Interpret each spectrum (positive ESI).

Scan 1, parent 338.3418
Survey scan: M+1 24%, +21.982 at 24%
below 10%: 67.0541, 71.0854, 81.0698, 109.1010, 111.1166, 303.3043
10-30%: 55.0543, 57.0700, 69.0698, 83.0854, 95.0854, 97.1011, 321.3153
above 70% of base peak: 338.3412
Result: Composition C22H44NO+; not identified further. Class: Fatty Acyls. Possibly formed in the source. (p = 1.00). RT = 459 s Energy setting: 32.
Annotated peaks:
  338.3412 C22H44NO+ (precursor)
  321.3153 C22H41O+ (loss of NH3)
  303.3043 C22H39+ (loss of H2O + NH3)
  111.1166 C8H15+
  109.1010 C8H13+
  97.1011 C7H13+
  95.0854 C7H11+
  83.0854 C6H11+
  81.0698 C6H9+
  71.0854 C5H11+
  69.0698 C5H9+
  67.0541 C5H7+
  57.0700 C4H9+
  55.0543 C4H7+

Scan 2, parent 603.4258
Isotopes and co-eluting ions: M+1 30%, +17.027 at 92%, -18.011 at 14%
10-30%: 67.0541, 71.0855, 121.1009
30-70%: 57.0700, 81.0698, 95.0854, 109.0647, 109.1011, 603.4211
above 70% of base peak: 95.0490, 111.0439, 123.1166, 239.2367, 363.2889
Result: Composition C36H59O7+; not identified further. (p = 0.96). RT = 458 s Energy setting: 32.
Annotated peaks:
  603.4211 C36H59O7+ (precursor)
  363.2889 C23H39O3+
  239.2367 C16H31O+
  111.0439 C6H7O2+
  109.1011 C8H13+
  109.0647 C7H9O+
  95.0854 C7H11+
  95.0490 C6H7O+
  81.0698 C6H9+
  71.0855 C5H11+
  67.0541 C5H7+
  57.0700 C4H9+

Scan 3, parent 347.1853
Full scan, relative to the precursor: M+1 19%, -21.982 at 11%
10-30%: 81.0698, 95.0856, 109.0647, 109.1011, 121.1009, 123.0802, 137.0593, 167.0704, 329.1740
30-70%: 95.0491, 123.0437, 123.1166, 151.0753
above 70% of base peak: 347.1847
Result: Composition C20H27O5+; not identified further. (p = 0.99). RT = 459 s Energy setting: 32.
Annotated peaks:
  347.1847 C20H27O5+ (precursor)
  329.1740 C20H25O4+ (loss of H2O)
  167.0704 C9H11O3+
  151.0753 C9H11O2+
  137.0593 C8H9O2+
  123.0437 C7H7O2+
  109.1011 C8H13+
  109.0647 C7H9O+
  95.0856 C7H11+
  95.0491 C6H7O+
  81.0698 C6H9+

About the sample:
Sample origin: Mus musculus
Instrument: Thermo Q Exactive HF hybrid Orbitrap
Material: liver
Medium: standard chow diet
Data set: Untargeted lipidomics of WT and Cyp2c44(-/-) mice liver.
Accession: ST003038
